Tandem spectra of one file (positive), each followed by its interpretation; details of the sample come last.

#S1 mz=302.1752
302.1752 100% C18H24NO3+ precursor | 243.1493 11%
217.0861 7% C13H13O3+ | 199.0759 7% C13H11O2+
189.0914 16% C12H13O2+ | 181.0652 4%
180.1386 17% C11H18NO+ | 175.0756 9% C11H11O2+
171.0806 13% C12H11O+ | 154.1228 4% C9H16NO+
149.0599 19% C9H9O2+ | 131.0494 5% C9H7O+
123.0443 33% C7H7O2+ | 112.0759 24% C6H10NO+
87.0999 4% | 86.0965 69% C5H12N+
84.0809 11% C5H10N+ | 69.0702 8% C5H9+
Interpretation: C18H24NO3+; most likely C18H23NO3 as [M+H]+. No structure assigned. (p = 0.94). RT = 3.9 min.
Ranked candidates for C18H23NO3 [M+H]+: O=C(C=CC=CCCc1ccc(O)c(O)c1)N1CCCCC1 (in silico) (0.22); not listed (0.78)

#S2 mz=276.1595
276.1594 100% C16H22NO3+ precursor | 259.1439 3%
212.1650 21% | 193.0864 3% C11H13O3+
149.0598 11% C9H9O2+ | 138.0918 4% C8H12NO+
123.0443 19% C7H7O2+ | 121.1015 3% C9H13+
115.0756 5% C6H11O2+ | 112.0757 7% C6H10NO+
107.0856 4% C8H11+ | 97.0648 3% C6H9O+
95.0854 3% C7H11+ | 91.8890 5%
86.0965 52% C5H12N+ | 84.0808 3% C5H10N+
81.0700 3% C6H9+ | 69.0702 3% C5H9+
Interpretation: C16H22NO3+; most likely C16H21NO3 as [M+H]+. No structure assigned. (p = 0.94). RT = 3.6 min.
Ranked candidates for C16H21NO3 [M+H]+: O=C(C=CCCc1ccc(O)c(O)c1)N1CCCCC1 (in silico) (0.21); not listed (0.79)

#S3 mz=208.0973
208.0972 48% C11H14NO3+ precursor | 190.0871 25% C11H12NO2+
180.1022 65% C10H14NO2+ | 162.0914 31% C10H12NO+
162.0550 43% C9H8NO2+ | 150.0914 22% C9H12NO+
149.0960 20% C10H13O+ | 148.0759 100% C9H10NO+
131.0858 18% C10H11+ | 122.0602 33% C7H8NO+
121.1013 27% C9H13+ | 120.0810 46% C8H10N+
108.0445 75% C6H6NO+ | 106.0654 30% C7H8N+
101.0598 55% C5H9O2+ | 84.9598 38%
80.0497 19% C5H6N+ | 55.0548 36% C4H7+
Interpretation: The ion is C11H14NO3+. (p = 0.94). RT = 2.5 min

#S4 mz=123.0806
123.0807 100% C8H11O+ precursor | 105.0700 5% C8H9+
100.0243 7% | 96.0446 5%
95.0856 3% C7H11+ | 88.0233 33%
84.0446 5% | 83.0605 6%
81.0700 7% C6H9+ | 80.0497 4%
79.0181 65% C5H3O+ | 70.0129 17%
67.0546 3% C5H7+ | 56.9653 15%
Interpretation: C8H11O+; most likely C8H10O as [M+H]+. No structure assigned. (p = 0.99). RT = 4.1 min

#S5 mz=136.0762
136.0761 83% C8H10NO+ precursor | 128.9510 8%
119.0494 14% C8H7O+ | 118.0653 25% C8H8N+
111.0554 5% | 110.0601 5% C6H8NO+
109.0651 5% C7H9O+ | 107.0857 5%
95.0856 13% | 94.0653 6% C6H8N+
93.0699 7% C7H9+ | 92.0577 7%
91.0543 100% C7H7+ | 81.0701 9% C6H9+
67.0546 4% C5H7+ | 55.9349 6%
Interpretation: The ion is C8H10NO+. (p = 1.00). RT = 2.9 min

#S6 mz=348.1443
313.1071 10% C18H17O5+ | 296.1000 23%
295.0966 100% C18H15O4+ | 285.1116 4% C17H17O4+
268.1054 8% | 267.1017 34% C17H15O3+
249.0910 10% C17H13O2+ | 224.1281 5% C12H18NO3+
221.0962 6% C16H13O+ | 219.1166 6% C17H15+
142.0866 10%
Interpretation: C18H22NO6+; most likely C18H18O6 as [M+NH4]+. No structure assigned. (p = 0.97). RT = 3.1 min.
Ranked candidates for C18H18O6 [M+NH4]+: O=C(O)CCc1ccc(O)c(-c2cc(CCC(=O)O)ccc2O)c1 (0.21); 2,2-bis(3-hydroxyphenyl)hexanedioic acid, O=C(O)CCCC(C(=O)O)(c1cccc(O)c1)c1cccc(O)c1 (0.05); not listed (0.74)

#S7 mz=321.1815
321.1810 31% C17H25N2O4+ precursor | 303.1707 10% C17H23N2O3+
261.1597 6% C15H21N2O2+ | 197.1006 11%
196.0974 100% C10H14NO3+ | 180.1020 5% C10H14NO2+
178.0866 11% C10H12NO2+ | 168.1023 7% C9H14NO2+
136.0761 11% C8H10NO+ | 133.0652 6% C9H9O+
126.0916 23% C7H12NO+ | 108.0809 23% C7H10N+
86.0965 6% C5H12N+ | 83.0857 15% C6H11+
55.0547 7% C4H7+
Interpretation: Ion formula probably C17H25N2O4+. (p = 0.81). RT = 2.9 min

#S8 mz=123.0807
123.0807 100% C8H11O+ precursor | 112.0397 2%
105.0700 5% C8H9+ | 100.0244 10%
96.0808 2% | 96.0443 7%
95.0855 3% C7H11+ | 95.0493 7% C6H7O+
91.8886 3% | 88.0232 22%
83.0604 2% | 81.0700 6% C6H9+
80.0497 4% | 79.0544 4% C6H7+
79.0181 47% C5H3O+ | 70.0129 9%
67.0546 4% C5H7+ | 56.9653 8%
Interpretation: C8H11O+; most likely C8H10O as [M+H]+. No structure assigned. (p = 0.96). RT = 3.0 min

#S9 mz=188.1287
170.1178 78% C9H16NO2+ | 156.1020 49% C8H14NO2+
153.0912 55% C9H13O2+ | 138.0918 100% C8H12NO+
133.1016 17% | 127.0758 17% C7H11O2+
125.0964 89% C8H13O+ | 123.1170 18%
111.0806 92% C7H11O+ | 110.0966 37% C7H12N+
110.0602 19% C6H8NO+ | 109.1014 19% C8H13+
107.0858 22% C8H11+ | 93.0700 22% C7H9+
83.0857 27% C6H11+ | 81.0701 18% C6H9+
71.0494 29% C4H7O+ | 69.0702 21% C5H9+
Interpretation: The ion is C9H18NO3+. (p = 0.96). RT = 2.4 min

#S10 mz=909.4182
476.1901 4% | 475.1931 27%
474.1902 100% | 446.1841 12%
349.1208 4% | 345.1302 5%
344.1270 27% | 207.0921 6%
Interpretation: No confident match or formula. RT = 4.5 min

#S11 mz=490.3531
443.3169 19% C28H43O4+ | 413.3251 21%
412.3212 53% C27H42NO2+ | 395.2947 16% C27H39O2+
274.2251 15% | 273.2215 100% C19H29O+
255.2107 42% C19H27+ | 180.1023 35% C10H14NO2+
173.1332 11% C13H17+ | 161.1326 54% C12H17+
159.1170 13% C12H15+ | 149.0965 31% C10H13O+
147.1171 21% C11H15+ | 147.0807 31% C10H11O+
135.0808 70% C9H11O+ | 123.0806 33% C8H11O+
121.1013 11% C9H13+ | 86.0965 13% C5H12N+
Interpretation: The ion is C29H48NO5+. Class: Steroids and steroid derivatives. (p = 0.97). RT = 3.6 min

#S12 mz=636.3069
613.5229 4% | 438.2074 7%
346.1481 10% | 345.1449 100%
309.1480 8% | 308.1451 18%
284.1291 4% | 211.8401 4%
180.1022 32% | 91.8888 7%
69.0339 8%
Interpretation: No annotation. RT = 4.3 min

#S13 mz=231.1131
231.1127 23% C13H15N2O2+ precursor | 215.0901 5%
214.0866 26% C13H12NO2+ | 208.9552 5%
189.0741 4% | 188.0711 29% C11H10NO2+
168.0810 16% C12H10N+ | 159.0998 9%
158.0965 100% C11H12N+ | 157.0888 5%
154.0652 7% C11H8N+ | 146.0604 12% C9H8NO+
144.0811 10% C10H10N+ | 130.0655 17% C9H8N+
123.0808 4% | 86.0966 9%
74.0239 6% C2H4NO2+ | 72.0810 8%
Interpretation: Level 3: C13H14N2O2 | [M+H]+ | Tetrahydroharman-3-carboxylic acid or isomer | c1cccc2c3c([nH]c12)C(C)NC(C(=O)O)C3. RT = 2.4 min

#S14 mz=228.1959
228.1960 17% C13H26NO2+ precursor | 193.1593 32% C13H21O+
176.1517 13% | 175.1484 78% C13H19+
151.1483 12% C11H19+ | 147.1171 14% C11H15+
133.1015 26% C10H13+ | 119.0857 21% C9H11+
111.0806 16% C7H11O+ | 109.1014 79% C8H13+
97.1013 33% C7H13+ | 95.0856 100% C7H11+
93.0700 12% C7H9+ | 83.0857 40% C6H11+
81.0700 49% C6H9+ | 69.0702 19% C5H9+
67.0546 29% C5H7+ | 55.0547 16% C4H7+
Interpretation: The ion is C13H26NO2+. (p = 1.00). RT = 4.3 min

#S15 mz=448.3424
448.3424 5% C27H46NO4+ precursor | 431.3351 34%
430.3318 100% C27H44NO3+ | 273.2215 5% C19H29O+
128.0709 12% C6H10NO2+ | 100.0758 5% C5H10NO+
Interpretation: The ion is C27H46NO4+. (p = 1.00). RT = 3.3 min

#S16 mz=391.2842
373.2736 12% C24H37O3+ | 356.2668 7%
355.2632 21% C24H35O2+ | 337.2526 9% C24H33O+
310.2609 11% | 309.2578 36% C23H33+
215.1797 5% C16H23+ | 167.0340 10% C8H7O4+
150.0269 9% | 149.1326 7% C11H17+
149.0235 100% C8H5O3+ | 147.1171 4% C11H15+
145.1014 19% C11H13+ | 71.0858 15% C5H11+
57.0704 11% C4H9+
Interpretation: The ion is C24H39O4+. (p = 1.00). RT = 4.7 min

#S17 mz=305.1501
305.1502 6% C16H21N2O4+ precursor | 288.1233 9% C16H18NO4+
287.1398 6% C16H19N2O3+ | 229.0860 5% C14H13O3+
182.0815 16% C9H12NO3+ | 180.1022 23% C10H14NO2+
165.0741 10% | 164.0707 100% C9H10NO2+
163.0390 7% C9H7O3+ | 152.0706 9% C8H10NO2+
136.0761 26% C8H10NO+ | 133.0863 11%
125.0236 9% C6H5O3+ | 124.0760 7% C7H10NO+
122.0603 6% C7H8NO+ | 89.0598 20%
81.0336 7% C5H5O+ | 73.0287 5% C3H5O2+
Interpretation: The ion is C16H21N2O4+. (p = 0.99). RT = 2.8 min

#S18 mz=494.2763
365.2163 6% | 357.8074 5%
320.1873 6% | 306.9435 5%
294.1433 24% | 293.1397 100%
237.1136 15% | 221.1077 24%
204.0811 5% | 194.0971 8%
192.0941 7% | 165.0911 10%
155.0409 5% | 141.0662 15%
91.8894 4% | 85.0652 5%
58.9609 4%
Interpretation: No confident match or formula. RT = 4.8 min

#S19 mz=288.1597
288.1597 50% C17H22NO3+ precursor | 226.1802 15%
220.9351 8% | 204.0740 15%
203.0708 100% C12H11O3+ | 175.0757 5% C11H11O2+
171.0445 4% C11H7O2+ | 143.0496 5% C10H7O+
137.0601 24% C8H9O2+ | 112.0760 7% C6H10NO+
109.1013 5% C8H13+ | 95.0857 4% C7H11+
90.9767 42% | 86.0966 5% C5H12N+
84.0810 4% C5H10N+ | 81.0701 5% C6H9+
69.0703 6% C5H9+
Interpretation: The ion is C17H22NO3+. (p = 0.99). RT = 4.0 min

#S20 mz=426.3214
374.2778 16% | 373.2734 44% C24H37O3+
356.2665 36% | 355.2632 100% C24H35O2+
339.1960 12% | 337.2527 13% C24H33O+
309.2584 12% C23H33+ | 303.1715 9%
224.1283 10% C12H18NO3+ | 185.1330 8% C14H17+
161.1328 11% C12H17+ | 159.1169 11% C12H15+
147.1170 11% C11H15+ | 135.1172 17% C10H15+
121.1013 12% C9H13+ | 107.0857 13% C8H11+
95.0856 9% C7H11+ | 81.0701 29% C6H9+
Interpretation: [M+NH4]+ of C24H40O5: cholic acid, CC(CCC(=O)O)C1CCC2C3C(O)CC4CC(O)CCC4(C)C3CC(O)C12C, or an isomer much like it. (p = 0.95). RT = 3.8 min.
Ranked candidates for C24H40O5 [M+NH4]+: cholic acid, CC(CCC(=O)O)C1CCC2C3C(O)CC4CC(O)CCC4(C)C3CC(O)C12C (0.44); Muricholic acid, CC(CCC(=O)O)C1CCC2C3C(O)C(O)C4CC(O)CCC4(C)C3CCC12C (0.10); CC(CCC(=O)O)C1C(O)CC2C3C(O)CC4CCCCC4(C)C3CC(O)C21C (0.07); CC(CCC(=O)O)C1CC(O)C2C3CCC4CC(O)CCC4(C)C3C(O)CC12C (0.05); 1,3,12-Trihydroxycholan-24-oic acid, CC(CCC(=O)O)C1CCC2C3CCC4CC(O)CC(O)C4(C)C3CC(O)C12C (0.04); not listed (0.30)

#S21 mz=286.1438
286.1438 83% C17H20NO3+ precursor | 202.0585 13%
201.0551 100% C12H9O3+ (piece *C(=O)C=CC=Cc1ccc2c(c1)OCO2) | 143.0494 5% C10H7O+
135.0443 18% C8H7O2+ | 112.0758 7% C6H10NO+ (piece *C(=O)N1CCCCC1)
Interpretation: C17H19NO3, seen as [M+H]+. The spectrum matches Piperine, O1COc2cc(C=CC=CC(=O)N3CCCCC3)ccc21 (MSI level 2). RT = 4.8 min

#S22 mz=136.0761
136.0761 100% C8H10NO+ precursor | 128.9510 7%
126.0550 4% | 121.9966 3%
119.0494 3% C8H7O+ | 118.0652 9% C8H8N+
111.0557 3% | 110.0604 3% C6H8NO+
109.1015 7% | 108.0808 8% C7H10N+
107.0855 4% | 95.0856 10%
95.0492 6% C6H7O+ | 93.0699 6% C7H9+
92.0577 4% | 91.8887 5%
91.0543 44% C7H7+ | 81.0701 7% C6H9+
Interpretation: The ion is C8H10NO+. (p = 1.00). RT = 3.3 min

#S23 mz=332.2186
316.1189 18% | 233.1501 36% C10H21N2O4+
201.1238 55% C9H17N2O3+ | 187.1447 15% C9H19N2O2+
173.1288 66% C8H17N2O2+ | 172.1334 22% C9H18NO2+
138.0918 19% C8H12NO+ | 132.1023 22% C6H14NO2+
128.1072 47% C7H14NO+ | 120.0812 37% C8H10N+
86.0966 65% C5H12N+ | 84.0809 27% C5H10N+
84.0446 17% C4H6NO+ | 75.0556 17% C2H7N2O+
74.0603 38% C3H8NO+ | 72.0811 100% C4H10N+
70.0655 45% C4H8N+ | 55.0548 15% C4H7+
Interpretation: C15H30N3O5+; most likely C15H29N3O5 as [M+H]+. No structure assigned. (p = 0.95). RT = 2.3 min.
Ranked candidates for C15H29N3O5 [M+H]+: Val-Thr-Leu, CC(C)CC(NC(=O)C(NC(=O)C(N)C(C)C)C(C)O)C(=O)O (0.12); Val-Thr-Ile, CCC(C)C(NC(=O)C(NC(=O)C(N)C(C)C)C(C)O)C(=O)O (0.05); not listed (0.83)

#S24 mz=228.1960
228.1961 17% C13H26NO2+ precursor | 193.1593 27% C13H21O+
177.1641 15% | 175.1485 74% C13H19+
149.1327 16% C11H17+ | 147.1172 15% C11H15+
133.1015 23% C10H13+ | 119.0858 18% C9H11+
111.0807 16% C7H11O+ | 109.1014 66% C8H13+
97.1013 41% C7H13+ | 95.0856 100% C7H11+
93.0700 19% C7H9+ | 83.0857 50% C6H11+
81.0701 41% C6H9+ | 69.0702 23% C5H9+
67.0546 29% C5H7+ | 55.0548 17% C4H7+
Interpretation: The ion is C13H26NO2+. (p = 1.00). RT = 4.0 min

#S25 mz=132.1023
125.0029 5% | 122.0195 10%
113.9639 18% | 90.9477 7%
88.0217 4% | 88.0044 6%
87.0999 8% | 86.0965 100% C5H12N+
86.0601 4% C4H8NO+ | 72.9374 20%
72.0810 6% C4H10N+ | 69.0703 5% C5H9+
Interpretation: The ion is C6H14NO2+. Possibly formed in the source. (p = 1.00). RT = 2.1 min

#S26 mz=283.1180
283.1181 17% C14H19O6+ precursor | 266.1106 13%
265.1072 80% C14H17O5+ | 247.0965 70% C14H15O4+
237.1123 59% C13H17O4+ | 229.0860 15% C14H13O3+
223.0965 41% C12H15O4+ | 220.1055 17%
219.1016 100% C13H15O3+ | 205.0862 55% C12H13O3+
201.0914 20% C13H13O2+ | 191.1070 66% C12H15O2+
179.0704 11% C10H11O3+ | 173.0964 12% C12H13O+
165.0547 24% C9H9O3+ | 151.1120 17% C10H15O+
145.1014 12% C11H13+ | 137.0965 11% C9H13O+
Interpretation: C14H19O6+; most likely C14H18O6 as [M+H]+. No structure assigned. (p = 0.95). RT = 3.6 min

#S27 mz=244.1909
227.1835 17% | 226.1802 100% C13H24NO2+
208.1700 9% C13H22NO+ | 181.1592 7% C12H21O+
181.0975 8% | 180.1749 36% C12H22N+
163.1482 23% C12H19+ | 121.1014 8% C9H13+
120.0810 16% C8H10N+ | 109.0651 7% C7H9O+
107.0856 15% C8H11+ | 97.1013 10% C7H13+
95.0855 15% C7H11+ | 93.0700 8% C7H9+
86.0965 9% C5H12N+ | 83.0856 12% C6H11+
81.0700 20% C6H9+ | 67.0546 7% C5H7+
Interpretation: C13H26NO3+; most likely C13H25NO3 as [M+H]+. No structure assigned. (p = 0.95). RT = 4.0 min.
Ranked candidates for C13H25NO3 [M+H]+: 13-amino-13-oxotridecanoic acid, NC(=O)CCCCCCCCCCCC(=O)O (in silico) (0.21); not listed (0.79)

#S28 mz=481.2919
418.2237 7% C24H28N5O2+ | 363.2258 5%
362.2226 17% C23H28N3O+ | 352.1768 10% C19H22N5O2+
307.1747 9% | 306.1712 42% C18H20N5+
292.1525 23% | 291.1491 98% C19H19N2O+
236.1014 16% | 235.0977 100% C14H11N4+
210.0916 11% C14H12NO+ | 208.0954 15%
207.0919 95% C14H11N2+ | 206.0842 8%
194.0969 11% C14H12N+ | 190.0654 16% C14H8N+
180.0810 15% C13H10N+
Interpretation: C26H37N6O3+; most likely C26H33N5O3 as [M+NH4]+. No structure assigned. Class: Carboxylic acids and derivatives. (p = 0.92). RT = 4.5 min.
Ranked candidates for C26H33N5O3 [M+NH4]+: CCCCC(=O)N(Cc1ccc(-c2ccccc2-c2nn[nH]n2)cc1)C(C(=O)OCC)C(C)C (0.48); CCCCC(=O)N(Cc1ccc(-c2ccccc2-c2nn[nH]n2)cc1)C(CCC)C(=O)OCC (0.03); not listed (0.49)

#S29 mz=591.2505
573.2396 5% C33H34FN2O6+ | 439.2110 14%
438.2076 38% | 436.1920 17%
422.1404 6% C24H21FNO5+ | 309.1479 23%
308.1443 100% | 308.1258 15%
306.1288 10% | 296.1447 11%
295.1324 8% | 294.1288 34%
292.0769 13% | 280.1498 7% C19H19FN+
266.0977 5% | 109.0450 18% C7H6F+
91.0543 6% C7H7+ | 79.0544 6% C6H7+
Interpretation: C33H36FN2O7+; most likely C33H35FN2O7 as [M+H]+. No structure assigned. (p = 0.96). RT = 4.7 min
